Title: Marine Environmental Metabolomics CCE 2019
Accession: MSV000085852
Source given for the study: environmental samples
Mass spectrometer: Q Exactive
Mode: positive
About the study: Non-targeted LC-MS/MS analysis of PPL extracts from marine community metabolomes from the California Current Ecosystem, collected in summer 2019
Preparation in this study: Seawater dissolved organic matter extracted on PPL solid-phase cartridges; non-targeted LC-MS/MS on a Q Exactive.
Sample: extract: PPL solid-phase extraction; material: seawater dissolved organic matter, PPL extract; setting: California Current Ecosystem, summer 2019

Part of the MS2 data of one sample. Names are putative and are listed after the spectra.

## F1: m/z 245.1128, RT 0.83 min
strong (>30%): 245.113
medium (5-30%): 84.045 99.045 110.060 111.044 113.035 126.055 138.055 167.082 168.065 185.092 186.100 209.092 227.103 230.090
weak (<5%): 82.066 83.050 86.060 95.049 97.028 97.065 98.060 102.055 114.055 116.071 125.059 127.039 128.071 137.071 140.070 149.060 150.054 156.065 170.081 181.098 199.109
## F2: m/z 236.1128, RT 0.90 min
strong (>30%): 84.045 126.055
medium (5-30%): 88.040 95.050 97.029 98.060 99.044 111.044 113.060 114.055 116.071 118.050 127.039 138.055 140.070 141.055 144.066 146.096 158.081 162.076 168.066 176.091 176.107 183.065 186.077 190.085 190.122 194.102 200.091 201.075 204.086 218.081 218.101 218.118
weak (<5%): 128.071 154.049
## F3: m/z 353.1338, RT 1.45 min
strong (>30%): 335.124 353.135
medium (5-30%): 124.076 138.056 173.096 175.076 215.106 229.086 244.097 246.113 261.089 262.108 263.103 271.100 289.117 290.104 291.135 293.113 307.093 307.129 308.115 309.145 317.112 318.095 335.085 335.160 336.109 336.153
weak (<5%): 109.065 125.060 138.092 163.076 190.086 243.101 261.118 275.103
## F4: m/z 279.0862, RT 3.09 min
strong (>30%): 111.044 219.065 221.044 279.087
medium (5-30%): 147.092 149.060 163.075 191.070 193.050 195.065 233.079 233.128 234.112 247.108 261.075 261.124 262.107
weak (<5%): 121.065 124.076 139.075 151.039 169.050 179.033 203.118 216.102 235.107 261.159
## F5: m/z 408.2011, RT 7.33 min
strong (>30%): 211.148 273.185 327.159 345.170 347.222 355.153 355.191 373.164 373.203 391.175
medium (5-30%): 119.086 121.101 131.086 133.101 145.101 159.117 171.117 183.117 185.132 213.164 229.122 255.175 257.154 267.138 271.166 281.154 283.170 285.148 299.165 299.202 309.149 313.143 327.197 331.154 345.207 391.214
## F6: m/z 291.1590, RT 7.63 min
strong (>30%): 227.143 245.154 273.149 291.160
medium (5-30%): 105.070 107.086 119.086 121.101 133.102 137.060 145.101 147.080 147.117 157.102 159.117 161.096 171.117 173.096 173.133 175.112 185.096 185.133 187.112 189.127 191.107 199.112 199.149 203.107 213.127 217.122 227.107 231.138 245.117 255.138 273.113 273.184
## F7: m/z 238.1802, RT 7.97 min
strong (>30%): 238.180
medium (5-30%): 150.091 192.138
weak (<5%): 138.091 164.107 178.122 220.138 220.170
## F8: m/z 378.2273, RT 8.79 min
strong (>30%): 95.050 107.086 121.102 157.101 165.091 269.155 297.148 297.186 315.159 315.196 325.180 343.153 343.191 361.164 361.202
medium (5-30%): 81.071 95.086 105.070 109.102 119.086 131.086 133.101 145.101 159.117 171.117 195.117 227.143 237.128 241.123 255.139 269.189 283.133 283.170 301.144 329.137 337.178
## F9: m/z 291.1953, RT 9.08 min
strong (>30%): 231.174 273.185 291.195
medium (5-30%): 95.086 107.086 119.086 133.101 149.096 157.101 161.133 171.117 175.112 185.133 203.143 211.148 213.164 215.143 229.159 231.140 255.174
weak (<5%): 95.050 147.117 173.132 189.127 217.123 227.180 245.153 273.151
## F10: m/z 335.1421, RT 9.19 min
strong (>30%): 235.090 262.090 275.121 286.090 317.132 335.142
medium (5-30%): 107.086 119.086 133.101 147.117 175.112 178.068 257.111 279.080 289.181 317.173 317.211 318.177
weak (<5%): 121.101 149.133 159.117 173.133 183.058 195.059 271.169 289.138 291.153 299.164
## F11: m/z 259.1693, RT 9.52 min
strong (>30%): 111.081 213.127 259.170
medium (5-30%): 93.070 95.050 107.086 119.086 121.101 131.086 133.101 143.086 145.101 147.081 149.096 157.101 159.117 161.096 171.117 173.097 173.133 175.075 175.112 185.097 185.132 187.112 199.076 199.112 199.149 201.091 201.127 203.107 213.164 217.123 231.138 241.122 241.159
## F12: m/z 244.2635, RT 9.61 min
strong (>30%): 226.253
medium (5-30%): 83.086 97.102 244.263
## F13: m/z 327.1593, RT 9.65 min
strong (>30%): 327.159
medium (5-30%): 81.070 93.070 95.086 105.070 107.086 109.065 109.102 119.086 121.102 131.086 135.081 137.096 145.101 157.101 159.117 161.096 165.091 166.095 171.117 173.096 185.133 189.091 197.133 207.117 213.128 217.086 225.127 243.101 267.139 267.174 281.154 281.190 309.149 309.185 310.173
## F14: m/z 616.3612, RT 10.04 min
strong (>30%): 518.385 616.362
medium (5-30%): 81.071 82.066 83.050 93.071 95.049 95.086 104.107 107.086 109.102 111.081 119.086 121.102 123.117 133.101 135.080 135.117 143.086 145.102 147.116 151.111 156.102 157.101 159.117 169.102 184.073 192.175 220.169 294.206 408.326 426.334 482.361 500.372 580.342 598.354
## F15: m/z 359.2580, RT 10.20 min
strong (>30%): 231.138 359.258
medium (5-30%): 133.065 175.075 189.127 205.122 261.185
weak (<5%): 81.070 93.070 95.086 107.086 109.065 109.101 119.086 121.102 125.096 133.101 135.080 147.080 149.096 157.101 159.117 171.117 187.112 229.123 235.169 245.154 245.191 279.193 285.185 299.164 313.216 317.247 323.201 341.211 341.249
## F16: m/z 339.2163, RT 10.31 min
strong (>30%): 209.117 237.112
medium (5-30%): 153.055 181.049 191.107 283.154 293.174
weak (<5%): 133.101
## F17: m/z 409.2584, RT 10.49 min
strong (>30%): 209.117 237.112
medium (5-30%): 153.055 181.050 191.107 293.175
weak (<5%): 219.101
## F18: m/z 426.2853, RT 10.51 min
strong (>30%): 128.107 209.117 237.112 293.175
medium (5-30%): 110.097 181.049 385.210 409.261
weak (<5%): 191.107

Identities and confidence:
F1 (245.1128): Composition C10H17N2O5+; not identified further. (p = 0.99).
Assigned peaks: 82.066: C5H8N+; 83.050: C5H7O+; 84.045: C4H6NO+; 86.060: C4H8NO+; 95.049: C6H7O+; 97.028: C5H5O2+; 97.065: C6H9O+; 98.060: C5H8NO+; 99.045: C5H7O2+; 102.055: C4H8NO2+; 110.060: C6H8NO+; 111.044: C6H7O2+; 113.035: C4H5N2O2+; 114.055: C5H8NO2+; 116.071: C5H10NO2+; 125.059: C7H9O2+; 126.055: C6H8NO2+; 127.039: C6H7O3+; 128.071: C6H10NO2+; 137.071: C7H9N2O+; 138.055: C7H8NO2+; 140.070: C7H10NO2+; 149.060: C9H9O2+ (CH8N2O3 lost); 156.065: C7H10NO3+ (C3H7NO2 lost); 167.082: C8H11N2O2+ (C2H6O3 lost); 168.065: C8H10NO3+ (C2H7NO2 lost); 170.081: C8H12NO3+ (C2H5NO2 lost); 181.098: C9H13N2O2+ (CH2O2 + H2O lost); 185.092: C8H13N2O3+ (C2H4O2 lost); 199.109: C9H15N2O3+ (CH2O2 lost); 209.092: C10H13N2O3+ (2 H2O lost); 227.103: C10H15N2O4+ (H2O lost); 230.090: C9H14N2O5+•; 245.113: precursor
F2 (236.1128): Ion C9H18NO6+, likely [M+H]+ of C9H17NO6; structure open. Likely class: Organooxygen compounds. (p = 0.90).
Assigned peaks: 84.045: C4H6NO+; 88.040: C3H6NO2+; 95.050: C6H7O+; 97.029: C5H5O2+; 98.060: C5H8NO+; 99.044: C5H7O2+; 111.044: C6H7O2+; 113.060: C6H9O2+; 114.055: C5H8NO2+; 116.071: C5H10NO2+; 118.050: C4H8NO3+; 126.055: C6H8NO2+; 127.039: C6H7O3+; 128.071: C6H10NO2+; 138.055: C7H8NO2+ (C2H10O4 lost); 140.070: C7H10NO2+ (C2H8O4 lost); 141.055: C7H9O3+ (C2H9NO3 lost); 144.066: C6H10NO3+ (C3H8O3 lost); 154.049: C7H8NO3+ (C2H10O3 lost); 158.081: C7H12NO3+ (C2H6O3 lost); 162.076: C6H12NO4+ (C3H6O2 lost); 168.066: C8H10NO3+ (CH8O3 lost); 176.091: C7H14NO4+ (C2H4O2 lost); 183.065: C9H11O4+ (2 H2O + NH3 lost); 186.077: C8H12NO4+ (CH6O2 lost); 200.091: C9H14NO4+ (2 H2O lost); 204.086: C8H14NO5+ (CH4O lost)
F3 (353.1338): Tentative composition C16H21N2O7+.
Assigned peaks: 109.065: C7H9O+; 124.076: C7H10NO+; 125.060: C7H9O2+; 138.056: C7H8NO2+; 138.092: C8H12NO+; 163.076: C10H11O2+; 175.076: C11H11O2+; 190.086: C11H12NO2+; 229.086: C14H13O3+; 244.097: C14H14NO3+; 246.113: C14H16NO3+; 261.089: C13H13N2O4+ (C3H8O3 lost); 262.108: C14H16NO4+ (C2H5NO3 lost); 263.103: C13H15N2O4+ (C3H6O3 lost); 275.103: C14H15N2O4+ (C2H6O3 lost); 289.117: C12H19NO7+•; 290.104: C15H16NO5+ (CH5NO2 lost); 291.135: C15H19N2O4+ (CH2O3 lost); 293.113: C14H17N2O5+ (C2H4O2 lost); 307.093: C14H15N2O6+ (C2H6O lost); 307.129: C15H19N2O5+ (CH2O2 lost); 309.145: C15H21N2O5+ (CO2 lost); 335.124: C16H19N2O6+ (H2O lost); 336.109: C16H18NO7+ (NH3 lost); 353.135: precursor
F4 (279.0862): Composition C14H15O6+; not identified further.
Assigned peaks: 111.044: C6H7O2+; 121.065: C8H9O+; 139.075: C8H11O2+; 149.060: C9H9O2+; 151.039: C8H7O3+; 163.075: C10H11O2+; 169.050: C8H9O4+; 179.033: C9H7O4+; 191.070: C11H11O3+ (C3H4O3 lost); 193.050: C10H9O4+ (C4H6O2 lost); 195.065: C10H11O4+ (C4H4O2 lost); 219.065: C12H11O4+ (C2H4O2 lost); 221.044: C11H9O5+ (C3H6O lost); 279.087: precursor
F5 (408.2011): Ion C21H30NO7+, likely [M+NH4]+ of C21H26O7; structure open. (p = 0.92).
Assigned peaks: 119.086: C9H11+; 121.101: C9H13+; 131.086: C10H11+; 159.117: C12H15+; 171.117: C13H15+; 183.117: C14H15+; 185.132: C14H17+; 211.148: C16H19+; 213.164: C16H21+; 229.122: C15H17O2+; 255.175: C18H23O+; 257.154: C17H21O2+; 267.138: C18H19O2+; 273.185: C18H25O2+; 281.154: C19H21O2+; 283.170: C19H23O2+; 285.148: C18H21O3+; 299.165: C19H23O3+; 299.202: C20H27O2+; 309.149: C20H21O3+ (CH9NO4 lost); 313.143: C19H21O4+ (C2H9NO3 lost); 327.159: C20H23O4+ (CH7NO3 lost); 331.154: C19H23O5+ (C2H7NO2 lost); 345.170: C20H25O5+ (CH5NO2 lost); 373.164: C21H25O6+ (H2O + NH3 lost); 391.175: C21H27O7+ (NH3 lost)
F6 (291.1590): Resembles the [M+H-H2O]+ spectrum of artemisinin (CC1CCC2C(C)C(=O)OC3OC4(C)CCC1C32OO4, m/z 265.1434); the precursor differs by +C2H2. That gives C17H23O4+. The link is tentative.
Assigned peaks: 105.070: C8H9+; 107.086: C8H11+; 119.086: C9H11+; 121.101: C9H13+; 147.080: C10H11O+; 147.117: C11H15+; 159.117: C12H15+; 161.096: C11H13O+; 171.117: C13H15+; 173.133: C13H17+; 175.112: C12H15O+; 185.096: C13H13O+; 185.133: C14H17+; 187.112: C13H15O+; 189.127: C13H17O+; 191.107: C12H15O2+; 199.112: C14H15O+ (C3H8O3 lost); 199.149: C15H19+ (C2H4O4 lost); 203.107: C13H15O2+ (C4H8O2 lost); 213.127: C15H17O+ (C2H6O3 lost); 217.122: C14H17O2+ (C3H6O2 lost); 227.143: C16H19O+ (CH2O2 + H2O lost); 231.138: C15H19O2+ (C2H4O2 lost); 245.154: C16H21O2+ (CH2O2 lost); 255.138: C17H19O2+ (2 H2O lost); 273.149: C17H21O3+ (H2O lost); 291.160: precursor
F7 (238.1802): Composition C14H24NO2+; not identified further. (p = 0.99).
Assigned peaks: 138.091: C8H12NO+; 150.091: C9H12NO+ (C5H12O lost); 164.107: C10H14NO+ (C4H10O lost); 178.122: C11H16NO+ (C3H8O lost); 192.138: C12H18NO+ (C2H6O lost); 220.170: C14H22NO+ (H2O lost); 238.180: precursor
F8 (378.2273): Composition C21H32NO5+; not identified further. (p = 1.00).
Assigned peaks: 81.071: C6H9+; 95.050: C6H7O+; 95.086: C7H11+; 105.070: C8H9+; 107.086: C8H11+; 109.102: C8H13+; 119.086: C9H11+; 121.102: C9H13+; 131.086: C10H11+; 159.117: C12H15+; 165.091: C10H13O2+; 171.117: C13H15+; 195.117: C15H15+; 227.143: C16H19O+; 269.155: C18H21O2+; 283.133: C18H19O3+ (C3H13NO2 lost); 283.170: C19H23O2+ (C2H9NO3 lost); 297.148: C19H21O3+ (C2H11NO2 lost); 297.186: C20H25O2+ (CH7NO3 lost); 301.144: C18H21O4+ (C3H11NO lost); 315.159: C19H23O4+ (C2H9NO lost); 315.196: C20H27O3+ (CH5NO2 lost); 325.180: C21H25O3+ (2 H2O + NH3 lost); 343.191: C21H27O4+ (H2O + NH3 lost); 361.202: C21H29O5+ (NH3 lost)
F9 (291.1953): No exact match. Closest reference: androstanedione, CC12CCC3C(CCC4CC(=O)CCC43C)C1CCC2=O ([M+H]+ 289.2162), shifted by +1.9793 (+O -CH2). So [M+H]+ of C18H26O3. The link is tentative.
Assigned peaks: 95.050: C6H7O+; 95.086: C7H11+; 107.086: C8H11+; 119.086: C9H11+; 147.117: C11H15+; 149.096: C10H13O+; 161.133: C12H17+; 171.117: C13H15+; 173.132: C13H17+; 175.112: C12H15O+; 185.133: C14H17+; 189.127: C13H17O+; 203.143: C14H19O+ (C4H8O2 lost); 211.148: C16H19+ (C2H8O3 lost); 213.164: C16H21+ (C2H6O3 lost); 215.143: C15H19O+ (C3H8O2 lost); 217.123: C14H17O2+ (C4H10O lost); 227.180: C17H23+ (CH2O2 + H2O lost); 229.159: C16H21O+ (C2H6O2 lost); 231.174: C16H23O+ (C2H4O2 lost); 255.174: C18H23O+ (2 H2O lost); 273.185: C18H25O2+ (H2O lost); 291.195: precursor
F10 (335.1421): Best formula C17H22N2O3S as [M+H]+; not identified further.
Assigned peaks: 107.086: C8H11+; 119.086: C9H11+; 121.101: C9H13+; 147.117: C11H15+; 149.133: C11H17+; 159.117: C12H15+; 173.133: C13H17+; 175.112: C12H15O+; 178.068: C10H12NS+; 195.059: C9H11N2OS+; 235.090: C12H15N2OS+; 257.111: C15H17N2S+ (C2H6O3 lost); 262.090: C14H16NO2S+ (C3H7NO lost); 275.121: C15H19N2OS+ (C2H4O2 lost); 279.080: C13H15N2O3S+ (C4H8 lost); 286.090: C16H16NO2S+ (CH7NO lost); 289.138: C16H21N2OS+ (CH2O2 lost); 291.153: C16H23N2OS+ (CO2 lost); 317.132: C17H21N2O2S+ (H2O lost); 335.142: precursor
F11 (259.1693): Composition C17H23O2+; not identified further. (p = 0.99).
Assigned peaks: 93.070: C7H9+; 95.050: C6H7O+; 107.086: C8H11+; 111.081: C7H11O+; 119.086: C9H11+; 121.101: C9H13+; 131.086: C10H11+; 143.086: C11H11+; 147.081: C10H11O+; 149.096: C10H13O+; 159.117: C12H15+; 161.096: C11H13O+ (C6H10O lost); 171.117: C13H15+ (C4H8O2 lost); 173.133: C13H17+ (C4H6O2 lost); 175.075: C11H11O2+ (C6H12 lost); 175.112: C12H15O+ (C5H8O lost); 185.097: C13H13O+ (C4H10O lost); 185.132: C14H17+ (C3H6O2 lost); 187.112: C13H15O+ (C4H8O lost); 199.112: C14H15O+ (C3H8O lost); 199.149: C15H19+ (C2H4O2 lost); 201.091: C13H13O2+ (C4H10 lost); 203.107: C13H15O2+ (C4H8 lost); 213.127: C15H17O+ (C2H6O lost); 213.164: C16H21+ (CH2O2 lost); 217.123: C14H17O2+ (C3H6 lost); 231.138: C15H19O2+ (C2H4 lost); 241.159: C17H21O+ (H2O lost); 259.170: precursor
F12 (244.2635): Composition C15H34NO+; not identified further.
Assigned peaks: 83.086: C6H11+; 97.102: C7H13+; 226.253: C15H32N+ (H2O lost); 244.263: precursor
F13 (327.1593): Composition C20H23O4+; not identified further. (p = 0.98).
Assigned peaks: 81.070: C6H9+; 93.070: C7H9+; 95.086: C7H11+; 105.070: C8H9+; 107.086: C8H11+; 109.065: C7H9O+; 109.102: C8H13+; 119.086: C9H11+; 121.102: C9H13+; 131.086: C10H11+; 135.081: C9H11O+; 137.096: C9H13O+; 159.117: C12H15+; 161.096: C11H13O+; 165.091: C10H13O2+; 171.117: C13H15+; 185.133: C14H17+; 189.091: C12H13O2+; 197.133: C15H17+; 207.117: C16H15+; 213.128: C15H17O+; 217.086: C13H13O3+; 225.127: C16H17O+; 243.101: C15H15O3+ (C5H8O lost); 267.139: C18H19O2+ (C2H4O2 lost); 281.154: C19H21O2+ (CH2O2 lost); 309.149: C20H21O3+ (H2O lost); 327.159: precursor
F14 (616.3612): Best formula C31H54NO9P as [M+H]+; not identified further.
Assigned peaks: 81.071: C6H9+; 82.066: C5H8N+; 83.050: C5H7O+; 93.071: C7H9+; 95.049: C6H7O+; 95.086: C7H11+; 104.107: C5H14NO+; 107.086: C8H11+; 109.102: C8H13+; 111.081: C7H11O+; 119.086: C9H11+; 121.102: C9H13+; 123.117: C9H15+; 135.080: C9H11O+; 135.117: C10H15+; 143.086: C11H11+; 147.116: C11H15+; 151.111: C10H15O+; 156.102: C8H14NO2+; 159.117: C12H15+; 169.102: C13H13+; 184.073: C5H15NO4P+; 192.175: C13H22N+; 220.169: C14H22NO+; 294.206: C17H28NO3+; 408.326: C21H47NO4P+; 426.334: C21H49NO5P+; 518.385: C31H52NO5+ (H3PO4 lost); 580.342: C31H51NO7P+ (2 H2O lost); 598.354: C31H53NO8P+ (H2O lost); 616.362: precursor
F15 (359.2580): Composition C23H35O3+; not identified further.
Assigned peaks: 81.070: C6H9+; 93.070: C7H9+; 95.086: C7H11+; 107.086: C8H11+; 109.065: C7H9O+; 109.101: C8H13+; 119.086: C9H11+; 121.102: C9H13+; 125.096: C8H13O+; 133.065: C9H9O+; 135.080: C9H11O+; 147.080: C10H11O+; 149.096: C10H13O+; 159.117: C12H15+; 171.117: C13H15+; 175.075: C11H11O2+; 187.112: C13H15O+; 189.127: C13H17O+; 205.122: C13H17O2+; 229.123: C15H17O2+; 231.138: C15H19O2+; 235.169: C15H23O2+; 245.154: C16H21O2+; 245.191: C17H25O+; 261.185: C17H25O2+ (C6H10O lost); 285.185: C19H25O2+ (C4H10O lost); 313.216: C21H29O2+ (C2H6O lost); 341.249: C23H33O2+ (H2O lost); 359.258: precursor
F16 (339.2163): Ion C19H31O5+, likely [M+H]+ of C19H30O5; structure open. Likely class: Carboxylic acids and derivatives.
Assigned peaks: 153.055: C8H9O3+; 181.049: C9H9O4+; 191.107: C12H15O2+; 209.117: C12H17O3+; 237.112: C13H17O4+; 283.154: C15H23O5+ (C4H8 lost)
F17 (409.2584): Ion C23H37O6+, likely [M+H]+ of C23H36O6; structure open.
Assigned peaks: 153.055: C8H9O3+; 181.050: C9H9O4+; 191.107: C12H15O2+; 209.117: C12H17O3+; 219.101: C13H15O3+; 237.112: C13H17O4+; 293.175: C17H25O4+
F18 (426.2853): Tentative composition C23H40NO6+. (p = 0.56).
Assigned peaks: 181.049: C9H9O4+; 191.107: C12H15O2+; 209.117: C12H17O3+; 237.112: C13H17O4+; 293.175: C17H25O4+; 409.261: C23H37O6+ (NH3 lost)
